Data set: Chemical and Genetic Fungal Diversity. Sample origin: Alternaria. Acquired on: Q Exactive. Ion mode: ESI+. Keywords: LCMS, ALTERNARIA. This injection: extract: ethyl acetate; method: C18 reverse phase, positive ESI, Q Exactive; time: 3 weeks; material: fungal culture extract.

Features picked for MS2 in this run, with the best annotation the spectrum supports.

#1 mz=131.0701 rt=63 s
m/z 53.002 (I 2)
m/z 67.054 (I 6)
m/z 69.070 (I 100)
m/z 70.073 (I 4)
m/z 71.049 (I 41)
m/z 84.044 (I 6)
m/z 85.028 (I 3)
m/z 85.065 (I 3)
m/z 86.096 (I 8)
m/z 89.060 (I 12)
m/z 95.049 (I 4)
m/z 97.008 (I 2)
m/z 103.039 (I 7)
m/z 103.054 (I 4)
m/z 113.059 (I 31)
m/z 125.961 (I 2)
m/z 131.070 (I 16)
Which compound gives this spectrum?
Putatively Mevalolactone (C6H10O3, [M+H]+): CC1(O)CCOC(=O)C1.
Peaks:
- 131.070 = C6H11O3+ precursor
- 113.059 = C6H9O2+ (H2O lost)
- 103.039 = C4H7O3+ (C2H4 lost)
- 95.049 = C6H7O+ (2 H2O lost)
- 89.060 = C4H9O2+ (C2H2O lost)
- 85.065 = C5H9O+ (CH2O2 lost)
- 85.028 = C4H5O2+ (C2H6O lost)
- 71.049 = C4H7O+ (C2H4O2 lost)
- 69.070 = C5H9+ (CH2O3 lost)
- 67.054 = C5H7+ (CH2O2 + H2O lost)
- 53.002 = C3HO+ (C3H10O2 lost)

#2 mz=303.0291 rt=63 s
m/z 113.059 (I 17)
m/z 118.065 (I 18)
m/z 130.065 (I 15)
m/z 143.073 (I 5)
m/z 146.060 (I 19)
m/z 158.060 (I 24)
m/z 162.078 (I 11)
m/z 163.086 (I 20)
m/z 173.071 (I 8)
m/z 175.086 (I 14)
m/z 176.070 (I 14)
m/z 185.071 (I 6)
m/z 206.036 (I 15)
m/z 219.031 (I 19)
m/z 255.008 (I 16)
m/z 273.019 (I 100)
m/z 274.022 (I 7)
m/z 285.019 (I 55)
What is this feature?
Ion C12H13Cl2N2O3+, likely [M+H]+ of C12H12Cl2N2O3; structure open.
Peaks:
- 285.019 = C12H11Cl2N2O2+ (H2O lost)
- 273.019 = C11H11Cl2N2O2+ (CH2O lost)
- 255.008 = C11H9Cl2N2O+ (CH4O2 lost)
- 219.031 = C11H8ClN2O+ (CH5ClO2 lost)
- 206.036 = C11H9ClNO+ (CH4ClNO2 lost)
- 185.071 = C11H9N2O+ (CH4Cl2O2 lost)
- 176.070 = C10H10NO2+ (C2H3Cl2NO lost)
- 175.086 = C10H11N2O+ (C2H2Cl2O2 lost)
- 173.071 = C10H9N2O+ (C2H4Cl2O2 lost)
- 163.086 = C9H11N2O+ (C3H2Cl2O2 lost)
- 162.078 = C9H10N2O+•
- 158.060 = C10H8NO+ (C2H5Cl2NO2 lost)
- 146.060 = C9H8NO+ (C3H5Cl2NO2 lost)
- 130.065 = C9H8N+ (C3H5Cl2NO3 lost)
- 118.065 = C8H8N+ (C4H5Cl2NO3 lost)
- 113.059 = C6H9O2+ (C6H4Cl2N2O lost)

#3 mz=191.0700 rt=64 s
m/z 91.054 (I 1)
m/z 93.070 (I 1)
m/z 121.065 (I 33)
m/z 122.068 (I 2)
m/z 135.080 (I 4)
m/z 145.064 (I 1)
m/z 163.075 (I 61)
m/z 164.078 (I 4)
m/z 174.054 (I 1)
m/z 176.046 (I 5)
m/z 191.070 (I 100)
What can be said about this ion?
The ion is C11H11O3+.
Peaks:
- 191.070 = C11H11O3+ precursor
- 163.075 = C10H11O2+ (CO lost)
- 135.080 = C9H11O+ (C2O2 lost)
- 121.065 = C8H9O+ (C3H2O2 lost)

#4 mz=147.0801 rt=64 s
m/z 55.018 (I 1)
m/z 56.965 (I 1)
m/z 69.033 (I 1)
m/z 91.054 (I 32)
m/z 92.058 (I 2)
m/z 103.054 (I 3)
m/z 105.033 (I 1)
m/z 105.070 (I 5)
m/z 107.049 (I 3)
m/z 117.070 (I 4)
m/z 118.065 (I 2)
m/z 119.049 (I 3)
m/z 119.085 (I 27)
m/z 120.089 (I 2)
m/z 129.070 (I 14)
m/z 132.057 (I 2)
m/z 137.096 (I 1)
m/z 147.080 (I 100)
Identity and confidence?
The ion is C10H11O+.
Peaks:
- 147.080 = C10H11O+ precursor
- 129.070 = C10H9+ (H2O lost)
- 119.085 = C9H11+ (CO lost)
- 119.049 = C8H7O+ (C2H4 lost)
- 117.070 = C9H9+ (CH2O lost)
- 107.049 = C7H7O+ (C3H4 lost)
- 105.070 = C8H9+ (C2H2O lost)
- 103.054 = C8H7+ (C2H4O lost)
- 91.054 = C7H7+ (C3H4O lost)
- 69.033 = C4H5O+ (C6H6 lost)
- 55.018 = C3H3O+ (C7H8 lost)

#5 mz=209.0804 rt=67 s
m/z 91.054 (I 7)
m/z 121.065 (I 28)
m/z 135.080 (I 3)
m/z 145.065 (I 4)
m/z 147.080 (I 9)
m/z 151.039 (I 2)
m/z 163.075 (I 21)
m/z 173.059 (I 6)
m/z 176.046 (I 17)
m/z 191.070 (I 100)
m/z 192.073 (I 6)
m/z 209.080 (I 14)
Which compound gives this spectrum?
Level 3: related to the [M+H]+ ion of 1-[4-hydroxy-3-(2-hydroxyethyl)phenyl]ethanone, CC(=O)c1ccc(O)c(CCO)c1, with +CO (+27.9949 Da). 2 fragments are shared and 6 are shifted. That gives C11H12O4 ([M+H]+). Treat the relationship as a lead only.
Peaks:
- 209.080 = C11H13O4+ precursor
- 191.070 = C11H11O3+ (H2O lost)
- 176.046 = C10H8O3+•
- 173.059 = C11H9O2+ (2 H2O lost)
- 163.075 = C10H11O2+ (CH2O2 lost)
- 145.065 = C10H9O+ (CH2O2 + H2O lost)
- 135.080 = C9H11O+ (C2H2O3 lost)
- 121.065 = C8H9O+ (C3H4O3 lost)
- 91.054 = C7H7+ (C4H6O4 lost)

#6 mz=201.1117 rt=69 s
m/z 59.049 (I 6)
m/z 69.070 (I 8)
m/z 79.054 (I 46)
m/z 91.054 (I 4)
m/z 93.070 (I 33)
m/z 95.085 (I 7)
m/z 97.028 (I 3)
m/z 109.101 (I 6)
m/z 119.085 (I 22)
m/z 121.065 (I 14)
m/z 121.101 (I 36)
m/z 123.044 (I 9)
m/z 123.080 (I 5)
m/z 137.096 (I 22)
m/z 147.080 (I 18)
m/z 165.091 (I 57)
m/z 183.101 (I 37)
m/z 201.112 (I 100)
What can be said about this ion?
The ion is C10H17O4+.
Peaks:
- 201.112 = C10H17O4+ precursor
- 183.101 = C10H15O3+ (H2O lost)
- 165.091 = C10H13O2+ (2 H2O lost)
- 147.080 = C10H11O+ (3 H2O lost)
- 137.096 = C9H13O+ (CH2O2 + H2O lost)
- 123.080 = C8H11O+ (C2H6O3 lost)
- 123.044 = C7H7O2+ (C3H10O2 lost)
- 121.065 = C8H9O+ (C2H8O3 lost)
- 119.085 = C9H11+ (CH6O4 lost)
- 109.101 = C8H13+ (C2H4O4 lost)
- 97.028 = C5H5O2+ (C5H12O2 lost)
- 95.085 = C7H11+ (C3H6O4 lost)
- 93.070 = C7H9+ (C3H8O4 lost)
- 91.054 = C7H7+ (C3H10O4 lost)
- 79.054 = C6H7+ (C4H10O4 lost)
- 69.070 = C5H9+ (C5H8O4 lost)
- 59.049 = C3H7O+ (C7H10O3 lost)

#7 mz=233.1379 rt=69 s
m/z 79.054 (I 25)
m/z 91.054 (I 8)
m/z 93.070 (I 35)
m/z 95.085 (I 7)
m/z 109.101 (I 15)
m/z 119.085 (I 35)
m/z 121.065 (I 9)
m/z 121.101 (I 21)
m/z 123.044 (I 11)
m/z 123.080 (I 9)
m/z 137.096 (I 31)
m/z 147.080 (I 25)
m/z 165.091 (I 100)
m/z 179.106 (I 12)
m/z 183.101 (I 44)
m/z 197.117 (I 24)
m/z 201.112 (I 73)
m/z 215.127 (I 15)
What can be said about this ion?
Ion C11H21O5+, likely [M+H]+ of C11H20O5; structure open.
Peaks:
- 215.127 = C11H19O4+ (H2O lost)
- 201.112 = C10H17O4+ (CH4O lost)
- 197.117 = C11H17O3+ (2 H2O lost)
- 183.101 = C10H15O3+ (CH6O2 lost)
- 179.106 = C11H15O2+ (3 H2O lost)
- 165.091 = C10H13O2+ (CH8O3 lost)
- 147.080 = C10H11O+ (CH10O4 lost)
- 137.096 = C9H13O+ (C2H8O4 lost)
- 123.080 = C8H11O+ (C3H10O4 lost)
- 123.044 = C7H7O2+ (C4H14O3 lost)
- 121.065 = C8H9O+ (C3H12O4 lost)
- 119.085 = C9H11+ (C2H10O5 lost)
- 109.101 = C8H13+ (C3H8O5 lost)
- 95.085 = C7H11+ (C4H10O5 lost)
- 93.070 = C7H9+ (C4H12O5 lost)
- 91.054 = C7H7+ (C4H14O5 lost)
- 79.054 = C6H7+ (C5H14O5 lost)

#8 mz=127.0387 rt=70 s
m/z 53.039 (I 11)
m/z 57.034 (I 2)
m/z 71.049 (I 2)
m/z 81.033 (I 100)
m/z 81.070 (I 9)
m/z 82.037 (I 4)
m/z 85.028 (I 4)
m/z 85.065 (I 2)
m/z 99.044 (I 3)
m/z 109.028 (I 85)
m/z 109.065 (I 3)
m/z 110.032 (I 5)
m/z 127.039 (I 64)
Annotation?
The ion is C6H7O3+.
Peaks:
- 127.039 = C6H7O3+ precursor
- 109.028 = C6H5O2+ (H2O lost)
- 85.028 = C4H5O2+ (C2H2O lost)
- 81.033 = C5H5O+ (CH2O2 lost)
- 53.039 = C4H5+ (C2H2O3 lost)

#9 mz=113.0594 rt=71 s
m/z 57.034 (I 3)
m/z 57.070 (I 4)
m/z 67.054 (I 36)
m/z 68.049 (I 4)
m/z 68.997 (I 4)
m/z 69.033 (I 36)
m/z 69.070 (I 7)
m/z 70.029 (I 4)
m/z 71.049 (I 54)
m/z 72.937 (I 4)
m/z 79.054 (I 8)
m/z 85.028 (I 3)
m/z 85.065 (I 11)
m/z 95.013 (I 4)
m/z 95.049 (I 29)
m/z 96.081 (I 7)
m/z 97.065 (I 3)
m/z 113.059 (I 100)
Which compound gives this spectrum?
The ion is C6H9O2+.
Peaks:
- 113.059 = C6H9O2+ precursor
- 95.049 = C6H7O+ (H2O lost)
- 85.065 = C5H9O+ (CO lost)
- 85.028 = C4H5O2+ (C2H4 lost)
- 71.049 = C4H7O+ (C2H2O lost)
- 69.070 = C5H9+ (CO2 lost)
- 69.033 = C4H5O+ (C2H4O lost)
- 68.997 = C3HO2+ (C3H8 lost)
- 67.054 = C5H7+ (CH2O2 lost)
- 57.070 = C4H9+ (C2O2 lost)
- 57.034 = C3H5O+ (C3H4O lost)

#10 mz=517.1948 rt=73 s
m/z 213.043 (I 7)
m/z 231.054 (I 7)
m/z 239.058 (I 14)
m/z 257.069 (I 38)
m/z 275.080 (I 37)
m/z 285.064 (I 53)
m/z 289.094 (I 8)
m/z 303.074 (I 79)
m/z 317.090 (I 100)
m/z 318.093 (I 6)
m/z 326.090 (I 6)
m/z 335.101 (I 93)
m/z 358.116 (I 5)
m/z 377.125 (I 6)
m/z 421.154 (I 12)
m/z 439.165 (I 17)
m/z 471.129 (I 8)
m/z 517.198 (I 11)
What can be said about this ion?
No confident match or formula.

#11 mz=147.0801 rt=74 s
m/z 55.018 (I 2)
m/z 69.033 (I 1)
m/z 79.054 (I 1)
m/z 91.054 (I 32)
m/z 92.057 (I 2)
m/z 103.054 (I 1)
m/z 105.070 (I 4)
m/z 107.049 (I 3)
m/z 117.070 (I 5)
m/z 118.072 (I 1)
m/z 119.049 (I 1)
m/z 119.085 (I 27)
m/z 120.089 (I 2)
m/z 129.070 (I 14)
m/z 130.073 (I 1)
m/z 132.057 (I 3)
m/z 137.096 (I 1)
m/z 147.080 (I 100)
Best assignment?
The ion is C10H11O+.
Peaks:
- 147.080 = C10H11O+ precursor
- 129.070 = C10H9+ (H2O lost)
- 119.085 = C9H11+ (CO lost)
- 119.049 = C8H7O+ (C2H4 lost)
- 117.070 = C9H9+ (CH2O lost)
- 107.049 = C7H7O+ (C3H4 lost)
- 105.070 = C8H9+ (C2H2O lost)
- 91.054 = C7H7+ (C3H4O lost)
- 69.033 = C4H5O+ (C6H6 lost)
- 55.018 = C3H3O+ (C7H8 lost)

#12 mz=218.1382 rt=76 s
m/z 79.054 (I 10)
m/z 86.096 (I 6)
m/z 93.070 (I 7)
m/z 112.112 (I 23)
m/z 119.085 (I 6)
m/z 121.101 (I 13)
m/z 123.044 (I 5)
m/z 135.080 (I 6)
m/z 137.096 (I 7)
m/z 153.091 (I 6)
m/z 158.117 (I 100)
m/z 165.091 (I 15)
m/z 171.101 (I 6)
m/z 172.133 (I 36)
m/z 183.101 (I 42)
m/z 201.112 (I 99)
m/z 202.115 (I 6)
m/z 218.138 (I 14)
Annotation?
The ion is C10H20NO4+.
Peaks:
- 218.138 = C10H20NO4+ precursor
- 201.112 = C10H17O4+ (NH3 lost)
- 183.101 = C10H15O3+ (H2O + NH3 lost)
- 172.133 = C9H18NO2+ (CH2O2 lost)
- 171.101 = C9H15O3+ (CH5NO lost)
- 165.091 = C10H13O2+ (2 H2O + NH3 lost)
- 158.117 = C8H16NO2+ (C2H4O2 lost)
- 153.091 = C9H13O2+ (CH7NO2 lost)
- 137.096 = C9H13O+ (CH7NO3 lost)
- 135.080 = C9H11O+ (CH9NO3 lost)
- 123.044 = C7H7O2+ (C3H13NO2 lost)
- 119.085 = C9H11+ (CH9NO4 lost)
- 112.112 = C7H14N+ (C3H6O4 lost)
- 93.070 = C7H9+ (C3H11NO4 lost)
- 86.096 = C5H12N+ (C5H8O4 lost)
- 79.054 = C6H7+ (C4H13NO4 lost)

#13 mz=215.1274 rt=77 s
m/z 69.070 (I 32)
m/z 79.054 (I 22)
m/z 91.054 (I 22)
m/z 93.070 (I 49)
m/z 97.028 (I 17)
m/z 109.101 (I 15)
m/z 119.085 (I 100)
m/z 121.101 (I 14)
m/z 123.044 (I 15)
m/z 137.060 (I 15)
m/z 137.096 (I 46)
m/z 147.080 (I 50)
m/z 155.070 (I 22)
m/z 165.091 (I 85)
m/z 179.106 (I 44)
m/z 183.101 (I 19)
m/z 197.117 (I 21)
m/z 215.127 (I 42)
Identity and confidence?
The ion is C11H19O4+.
Peaks:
- 215.127 = C11H19O4+ precursor
- 197.117 = C11H17O3+ (H2O lost)
- 183.101 = C10H15O3+ (CH4O lost)
- 179.106 = C11H15O2+ (2 H2O lost)
- 165.091 = C10H13O2+ (CH6O2 lost)
- 155.070 = C8H11O3+ (C3H8O lost)
- 147.080 = C10H11O+ (CH8O3 lost)
- 137.096 = C9H13O+ (C2H6O3 lost)
- 137.060 = C8H9O2+ (C3H10O2 lost)
- 119.085 = C9H11+ (C2H8O4 lost)
- 109.101 = C8H13+ (C3H6O4 lost)
- 97.028 = C5H5O2+ (C6H14O2 lost)
- 93.070 = C7H9+ (C4H10O4 lost)
- 91.054 = C7H7+ (C4H12O4 lost)
- 79.054 = C6H7+ (C5H12O4 lost)
- 69.070 = C5H9+ (C6H10O4 lost)

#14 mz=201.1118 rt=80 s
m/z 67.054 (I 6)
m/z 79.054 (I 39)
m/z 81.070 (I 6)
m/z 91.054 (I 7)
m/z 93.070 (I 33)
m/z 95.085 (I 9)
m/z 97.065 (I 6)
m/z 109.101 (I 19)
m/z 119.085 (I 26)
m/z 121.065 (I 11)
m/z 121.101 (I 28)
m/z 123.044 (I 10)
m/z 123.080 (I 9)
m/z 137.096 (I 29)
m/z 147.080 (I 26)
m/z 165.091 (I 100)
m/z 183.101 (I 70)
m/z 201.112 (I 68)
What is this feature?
The ion is C10H17O4+.
Peaks:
- 201.112 = C10H17O4+ precursor
- 183.101 = C10H15O3+ (H2O lost)
- 165.091 = C10H13O2+ (2 H2O lost)
- 147.080 = C10H11O+ (3 H2O lost)
- 137.096 = C9H13O+ (CH2O2 + H2O lost)
- 123.080 = C8H11O+ (C2H6O3 lost)
- 123.044 = C7H7O2+ (C3H10O2 lost)
- 121.065 = C8H9O+ (C2H8O3 lost)
- 119.085 = C9H11+ (CH6O4 lost)
- 109.101 = C8H13+ (C2H4O4 lost)
- 97.065 = C6H9O+ (C4H8O3 lost)
- 95.085 = C7H11+ (C3H6O4 lost)
- 93.070 = C7H9+ (C3H8O4 lost)
- 91.054 = C7H7+ (C3H10O4 lost)
- 81.070 = C6H9+ (C4H8O4 lost)
- 79.054 = C6H7+ (C4H10O4 lost)
- 67.054 = C5H7+ (C5H10O4 lost)

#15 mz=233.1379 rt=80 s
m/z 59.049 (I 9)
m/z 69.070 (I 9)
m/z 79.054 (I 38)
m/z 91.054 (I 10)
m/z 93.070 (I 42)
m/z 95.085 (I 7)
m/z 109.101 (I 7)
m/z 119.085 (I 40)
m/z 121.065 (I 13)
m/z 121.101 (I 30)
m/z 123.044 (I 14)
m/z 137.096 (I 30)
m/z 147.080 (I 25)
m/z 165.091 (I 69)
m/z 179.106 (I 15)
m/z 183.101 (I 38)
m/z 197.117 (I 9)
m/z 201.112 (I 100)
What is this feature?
Ion C11H21O5+, likely [M+H]+ of C11H20O5; structure open.
Peaks:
- 201.112 = C10H17O4+ (CH4O lost)
- 197.117 = C11H17O3+ (2 H2O lost)
- 183.101 = C10H15O3+ (CH6O2 lost)
- 179.106 = C11H15O2+ (3 H2O lost)
- 165.091 = C10H13O2+ (CH8O3 lost)
- 147.080 = C10H11O+ (CH10O4 lost)
- 137.096 = C9H13O+ (C2H8O4 lost)
- 123.044 = C7H7O2+ (C4H14O3 lost)
- 121.065 = C8H9O+ (C3H12O4 lost)
- 119.085 = C9H11+ (C2H10O5 lost)
- 109.101 = C8H13+ (C3H8O5 lost)
- 95.085 = C7H11+ (C4H10O5 lost)
- 93.070 = C7H9+ (C4H12O5 lost)
- 91.054 = C7H7+ (C4H14O5 lost)
- 79.054 = C6H7+ (C5H14O5 lost)
- 69.070 = C5H9+ (C6H12O5 lost)
- 59.049 = C3H7O+ (C8H14O4 lost)

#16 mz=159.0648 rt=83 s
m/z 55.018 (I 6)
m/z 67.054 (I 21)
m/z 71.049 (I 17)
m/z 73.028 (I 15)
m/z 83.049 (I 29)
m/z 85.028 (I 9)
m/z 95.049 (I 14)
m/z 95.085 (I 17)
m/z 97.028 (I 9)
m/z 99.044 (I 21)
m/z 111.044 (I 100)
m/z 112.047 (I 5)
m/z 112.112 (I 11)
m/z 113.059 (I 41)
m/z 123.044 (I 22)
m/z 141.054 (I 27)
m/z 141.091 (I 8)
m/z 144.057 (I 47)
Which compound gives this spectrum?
Ion C7H11O4+, likely [M+H]+ of C7H10O4; structure open.
Peaks:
- 141.054 = C7H9O3+ (H2O lost)
- 123.044 = C7H7O2+ (2 H2O lost)
- 113.059 = C6H9O2+ (CH2O2 lost)
- 111.044 = C6H7O2+ (CH4O2 lost)
- 99.044 = C5H7O2+ (C2H4O2 lost)
- 97.028 = C5H5O2+ (C2H6O2 lost)
- 95.049 = C6H7O+ (CH2O2 + H2O lost)
- 85.028 = C4H5O2+ (C3H6O2 lost)
- 83.049 = C5H7O+ (C2H4O3 lost)
- 73.028 = C3H5O2+ (C4H6O2 lost)
- 71.049 = C4H7O+ (C3H4O3 lost)
- 67.054 = C5H7+ (C2H4O4 lost)
- 55.018 = C3H3O+ (C4H8O3 lost)

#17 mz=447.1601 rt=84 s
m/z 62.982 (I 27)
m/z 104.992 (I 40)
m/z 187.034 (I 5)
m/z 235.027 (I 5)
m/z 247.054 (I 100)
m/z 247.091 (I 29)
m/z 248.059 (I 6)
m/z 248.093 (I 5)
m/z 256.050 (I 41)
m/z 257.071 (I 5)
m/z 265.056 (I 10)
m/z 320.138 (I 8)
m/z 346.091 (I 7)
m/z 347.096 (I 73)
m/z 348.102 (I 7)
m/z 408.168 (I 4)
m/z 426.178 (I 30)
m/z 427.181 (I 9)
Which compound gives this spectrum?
Unassigned.

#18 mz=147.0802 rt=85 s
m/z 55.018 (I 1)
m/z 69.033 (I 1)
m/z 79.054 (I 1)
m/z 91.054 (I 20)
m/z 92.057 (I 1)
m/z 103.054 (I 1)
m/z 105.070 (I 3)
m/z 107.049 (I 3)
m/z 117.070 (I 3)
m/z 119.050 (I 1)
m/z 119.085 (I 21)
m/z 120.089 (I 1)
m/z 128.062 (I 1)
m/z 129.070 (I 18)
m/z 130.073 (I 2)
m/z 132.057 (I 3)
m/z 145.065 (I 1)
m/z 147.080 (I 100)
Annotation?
The ion is C10H11O+.
Peaks:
- 147.080 = C10H11O+ precursor
- 132.057 = C9H8O+•
- 129.070 = C10H9+ (H2O lost)
- 119.085 = C9H11+ (CO lost)
- 119.050 = C8H7O+ (C2H4 lost)
- 117.070 = C9H9+ (CH2O lost)
- 107.049 = C7H7O+ (C3H4 lost)
- 105.070 = C8H9+ (C2H2O lost)
- 91.054 = C7H7+ (C3H4O lost)
- 79.054 = C6H7+ (C4H4O lost)
- 69.033 = C4H5O+ (C6H6 lost)
- 55.018 = C3H3O+ (C7H8 lost)

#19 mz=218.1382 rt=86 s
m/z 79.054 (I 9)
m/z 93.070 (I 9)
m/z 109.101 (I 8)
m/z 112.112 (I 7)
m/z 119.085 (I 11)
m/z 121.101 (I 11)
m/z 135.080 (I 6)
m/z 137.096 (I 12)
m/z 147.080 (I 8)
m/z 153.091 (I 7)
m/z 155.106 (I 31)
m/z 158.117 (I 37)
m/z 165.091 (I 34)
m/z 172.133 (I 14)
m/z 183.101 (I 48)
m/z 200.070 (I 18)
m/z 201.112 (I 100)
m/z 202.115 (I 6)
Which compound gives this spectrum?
The ion is C10H20NO4+.
Peaks:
- 201.112 = C10H17O4+ (NH3 lost)
- 183.101 = C10H15O3+ (H2O + NH3 lost)
- 172.133 = C9H18NO2+ (CH2O2 lost)
- 165.091 = C10H13O2+ (2 H2O + NH3 lost)
- 158.117 = C8H16NO2+ (C2H4O2 lost)
- 155.106 = C9H15O2+ (CH5NO2 lost)
- 153.091 = C9H13O2+ (CH7NO2 lost)
- 147.080 = C10H11O+ (H9NO3 lost)
- 137.096 = C9H13O+ (CH7NO3 lost)
- 135.080 = C9H11O+ (CH9NO3 lost)
- 119.085 = C9H11+ (CH9NO4 lost)
- 112.112 = C7H14N+ (C3H6O4 lost)
- 109.101 = C8H13+ (C2H7NO4 lost)
- 93.070 = C7H9+ (C3H11NO4 lost)
- 79.054 = C6H7+ (C4H13NO4 lost)

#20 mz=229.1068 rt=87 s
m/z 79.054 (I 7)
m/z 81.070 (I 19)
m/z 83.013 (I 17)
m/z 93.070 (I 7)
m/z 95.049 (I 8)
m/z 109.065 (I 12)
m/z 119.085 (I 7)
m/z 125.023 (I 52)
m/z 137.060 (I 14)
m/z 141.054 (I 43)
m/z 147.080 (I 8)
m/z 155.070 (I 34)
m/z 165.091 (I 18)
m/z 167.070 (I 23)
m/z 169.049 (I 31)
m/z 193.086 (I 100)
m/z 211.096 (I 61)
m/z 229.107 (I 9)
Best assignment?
The ion is C11H17O5+. Likely class: Pyrans.
Peaks:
- 229.107 = C11H17O5+ precursor
- 211.096 = C11H15O4+ (H2O lost)
- 193.086 = C11H13O3+ (2 H2O lost)
- 169.049 = C8H9O4+ (C3H8O lost)
- 167.070 = C9H11O3+ (C2H6O2 lost)
- 165.091 = C10H13O2+ (CH2O2 + H2O lost)
- 155.070 = C8H11O3+ (C3H6O2 lost)
- 147.080 = C10H11O+ (CH6O4 lost)
- 141.054 = C7H9O3+ (C4H8O2 lost)
- 137.060 = C8H9O2+ (C3H8O3 lost)
- 125.023 = C6H5O3+ (C5H12O2 lost)
- 119.085 = C9H11+ (C2H6O5 lost)
- 109.065 = C7H9O+ (C4H8O4 lost)
- 95.049 = C6H7O+ (C5H10O4 lost)
- 93.070 = C7H9+ (C4H8O5 lost)
- 83.013 = C4H3O2+ (C7H14O3 lost)
- 81.070 = C6H9+ (C5H8O5 lost)
- 79.054 = C6H7+ (C5H10O5 lost)

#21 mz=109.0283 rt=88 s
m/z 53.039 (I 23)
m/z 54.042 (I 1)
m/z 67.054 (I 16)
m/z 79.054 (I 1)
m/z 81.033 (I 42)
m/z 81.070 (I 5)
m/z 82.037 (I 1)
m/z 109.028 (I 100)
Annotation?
The ion is C6H5O2+.
Chance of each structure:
- 5-Hydroxymethyl-2-furancarboxaldehyde, O=Cc1ccc(CO)o1 as [M+H-H2O]+: 0.11
- 1,4-benzoquinone, O=C1C=CC(=O)C=C1 as [M+H]+: 0.04
- something else: 0.85
Peaks:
- 109.028 = C6H5O2+ precursor
- 81.033 = C5H5O+ (CO lost)
- 53.039 = C4H5+ (C2O2 lost)

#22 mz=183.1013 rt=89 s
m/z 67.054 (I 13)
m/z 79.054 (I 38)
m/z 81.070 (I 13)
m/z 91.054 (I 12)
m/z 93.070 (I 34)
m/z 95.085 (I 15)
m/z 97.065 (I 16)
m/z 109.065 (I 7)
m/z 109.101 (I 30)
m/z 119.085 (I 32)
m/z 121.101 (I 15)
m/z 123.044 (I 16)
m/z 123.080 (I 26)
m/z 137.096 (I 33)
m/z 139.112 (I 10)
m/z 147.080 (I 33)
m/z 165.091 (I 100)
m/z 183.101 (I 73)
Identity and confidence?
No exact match. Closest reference: Loliolide, CC1(C)CC(O)CC2(C)OC(=O)C=C12 ([M+H]+ 197.1172), shifted by -14.0157 (-CH2). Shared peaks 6, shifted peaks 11. Likely C10H14O3, observed as [M+H]+. Reads as one CH2 fewer (demethylated form or lower homolog). The scaffold is a hypothesis. May be an in-source fragment of 19.
Peaks:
- 183.101 = C10H15O3+ precursor
- 165.091 = C10H13O2+ (H2O lost)
- 147.080 = C10H11O+ (2 H2O lost)
- 137.096 = C9H13O+ (CH2O2 lost)
- 123.080 = C8H11O+ (C2H4O2 lost)
- 123.044 = C7H7O2+ (C3H8O lost)
- 119.085 = C9H11+ (CH2O2 + H2O lost)
- 109.101 = C8H13+ (C2H2O3 lost)
- 109.065 = C7H9O+ (C3H6O2 lost)
- 95.085 = C7H11+ (C3H4O3 lost)
- 93.070 = C7H9+ (C3H6O3 lost)
- 91.054 = C7H7+ (C3H8O3 lost)
- 81.070 = C6H9+ (C4H6O3 lost)
- 79.054 = C6H7+ (C4H8O3 lost)
- 67.054 = C5H7+ (C5H8O3 lost)

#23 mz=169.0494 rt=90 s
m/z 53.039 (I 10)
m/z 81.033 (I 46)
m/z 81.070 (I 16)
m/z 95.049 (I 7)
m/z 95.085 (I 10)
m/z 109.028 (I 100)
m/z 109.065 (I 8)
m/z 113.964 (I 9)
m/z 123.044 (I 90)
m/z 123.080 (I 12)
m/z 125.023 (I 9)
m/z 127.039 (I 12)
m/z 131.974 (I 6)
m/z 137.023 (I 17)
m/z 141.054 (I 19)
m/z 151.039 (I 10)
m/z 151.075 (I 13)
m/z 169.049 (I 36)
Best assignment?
The ion is C8H9O4+. May be an in-source fragment.
Peaks:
- 169.049 = C8H9O4+ precursor
- 151.039 = C8H7O3+ (H2O lost)
- 141.054 = C7H9O3+ (CO lost)
- 137.023 = C7H5O3+ (CH4O lost)
- 127.039 = C6H7O3+ (C2H2O lost)
- 125.023 = C6H5O3+ (C2H4O lost)
- 123.044 = C7H7O2+ (CH2O2 lost)
- 109.028 = C6H5O2+ (C2H4O2 lost)
- 95.049 = C6H7O+ (C2H2O3 lost)
- 81.070 = C6H9+ (C2O4 lost)
- 81.033 = C5H5O+ (C3H4O3 lost)
- 53.039 = C4H5+ (C4H4O4 lost)

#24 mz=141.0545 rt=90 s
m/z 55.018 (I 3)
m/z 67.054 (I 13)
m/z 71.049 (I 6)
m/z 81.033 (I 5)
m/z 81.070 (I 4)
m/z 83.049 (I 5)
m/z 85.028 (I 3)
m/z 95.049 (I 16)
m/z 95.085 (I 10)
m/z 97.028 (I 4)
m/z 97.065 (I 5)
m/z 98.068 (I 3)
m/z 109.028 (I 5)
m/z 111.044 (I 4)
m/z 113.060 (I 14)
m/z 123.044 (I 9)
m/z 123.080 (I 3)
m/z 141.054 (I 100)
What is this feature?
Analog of 2-(hydroxymethyl)benzoic acid (O=C(O)c1ccccc1CO); mass difference -12.0000, -C. 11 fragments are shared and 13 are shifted. Formula C7H8O3, [M+H]+. The formula is firmer than the structure. Possibly an in-source product of 20.
Peaks:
- 141.054 = C7H9O3+ precursor
- 123.044 = C7H7O2+ (H2O lost)
- 113.060 = C6H9O2+ (CO lost)
- 111.044 = C6H7O2+ (CH2O lost)
- 109.028 = C6H5O2+ (CH4O lost)
- 97.065 = C6H9O+ (CO2 lost)
- 97.028 = C5H5O2+ (C2H4O lost)
- 95.049 = C6H7O+ (CH2O2 lost)
- 85.028 = C4H5O2+ (C3H4O lost)
- 83.049 = C5H7O+ (C2H2O2 lost)
- 81.033 = C5H5O+ (C2H4O2 lost)
- 71.049 = C4H7O+ (C3H2O2 lost)
- 67.054 = C5H7+ (C2H2O3 lost)
- 55.018 = C3H3O+ (C4H6O2 lost)

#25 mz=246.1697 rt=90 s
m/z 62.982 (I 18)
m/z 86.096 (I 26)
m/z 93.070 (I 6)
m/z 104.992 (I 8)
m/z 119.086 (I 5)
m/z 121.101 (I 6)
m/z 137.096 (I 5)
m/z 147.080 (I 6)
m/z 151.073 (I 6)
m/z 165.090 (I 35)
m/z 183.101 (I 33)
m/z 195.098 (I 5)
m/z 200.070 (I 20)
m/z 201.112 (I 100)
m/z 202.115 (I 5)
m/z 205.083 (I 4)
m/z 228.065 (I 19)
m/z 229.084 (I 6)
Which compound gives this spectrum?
The ion is C12H24NO4+.
Peaks:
- 201.112 = C10H17O4+ (C2H7N lost)
- 183.101 = C10H15O3+ (C2H9NO lost)
- 165.090 = C10H13O2+ (C2H11NO2 lost)
- 147.080 = C10H11O+ (C2H13NO3 lost)
- 137.096 = C9H13O+ (C3H11NO3 lost)
- 119.086 = C9H11+ (C3H13NO4 lost)
- 93.070 = C7H9+ (C5H15NO4 lost)

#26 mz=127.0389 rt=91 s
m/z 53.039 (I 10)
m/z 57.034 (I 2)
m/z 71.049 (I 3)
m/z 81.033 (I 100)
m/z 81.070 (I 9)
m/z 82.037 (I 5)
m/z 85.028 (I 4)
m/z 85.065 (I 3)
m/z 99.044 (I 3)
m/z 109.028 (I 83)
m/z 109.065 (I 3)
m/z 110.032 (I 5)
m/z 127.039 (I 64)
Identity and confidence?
The ion is C6H7O3+.
Peaks:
- 127.039 = C6H7O3+ precursor
- 109.028 = C6H5O2+ (H2O lost)
- 81.033 = C5H5O+ (CH2O2 lost)
- 53.039 = C4H5+ (C2H2O3 lost)

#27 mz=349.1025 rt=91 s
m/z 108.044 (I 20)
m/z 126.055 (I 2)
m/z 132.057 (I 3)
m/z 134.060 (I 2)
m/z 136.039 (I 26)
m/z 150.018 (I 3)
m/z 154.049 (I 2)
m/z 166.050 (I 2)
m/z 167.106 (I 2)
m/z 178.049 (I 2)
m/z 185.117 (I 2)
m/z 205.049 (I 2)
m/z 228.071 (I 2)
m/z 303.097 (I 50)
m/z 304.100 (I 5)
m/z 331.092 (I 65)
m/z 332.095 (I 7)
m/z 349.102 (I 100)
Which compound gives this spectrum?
The ion is C16H17N2O7+.
Peaks:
- 349.102 = C16H17N2O7+ precursor
- 331.092 = C16H15N2O6+ (H2O lost)
- 303.097 = C15H15N2O5+ (CH2O2 lost)
- 150.018 = C7H4NO3+ (C9H13NO4 lost)
- 136.039 = C7H6NO2+
- 108.044 = C6H6NO+

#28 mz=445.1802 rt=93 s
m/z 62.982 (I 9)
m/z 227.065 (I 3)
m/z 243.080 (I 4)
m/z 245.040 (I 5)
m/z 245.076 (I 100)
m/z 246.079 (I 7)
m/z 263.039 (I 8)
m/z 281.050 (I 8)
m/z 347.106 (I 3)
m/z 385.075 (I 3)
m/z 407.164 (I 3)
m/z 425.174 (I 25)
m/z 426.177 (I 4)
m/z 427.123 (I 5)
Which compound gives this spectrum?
No confident match or formula.

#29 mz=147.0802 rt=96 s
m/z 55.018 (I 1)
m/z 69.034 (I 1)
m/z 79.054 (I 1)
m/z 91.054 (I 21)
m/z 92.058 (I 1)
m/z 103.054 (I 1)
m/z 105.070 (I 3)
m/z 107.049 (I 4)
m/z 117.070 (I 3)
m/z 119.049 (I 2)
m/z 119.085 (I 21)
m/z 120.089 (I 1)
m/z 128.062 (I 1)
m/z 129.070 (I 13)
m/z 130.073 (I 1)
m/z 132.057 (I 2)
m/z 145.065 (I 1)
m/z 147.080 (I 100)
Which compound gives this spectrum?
The ion is C10H11O+.
Peaks:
- 147.080 = C10H11O+ precursor
- 132.057 = C9H8O+•
- 129.070 = C10H9+ (H2O lost)
- 119.085 = C9H11+ (CO lost)
- 119.049 = C8H7O+ (C2H4 lost)
- 117.070 = C9H9+ (CH2O lost)
- 107.049 = C7H7O+ (C3H4 lost)
- 105.070 = C8H9+ (C2H2O lost)
- 91.054 = C7H7+ (C3H4O lost)
- 69.034 = C4H5O+ (C6H6 lost)
- 55.018 = C3H3O+ (C7H8 lost)
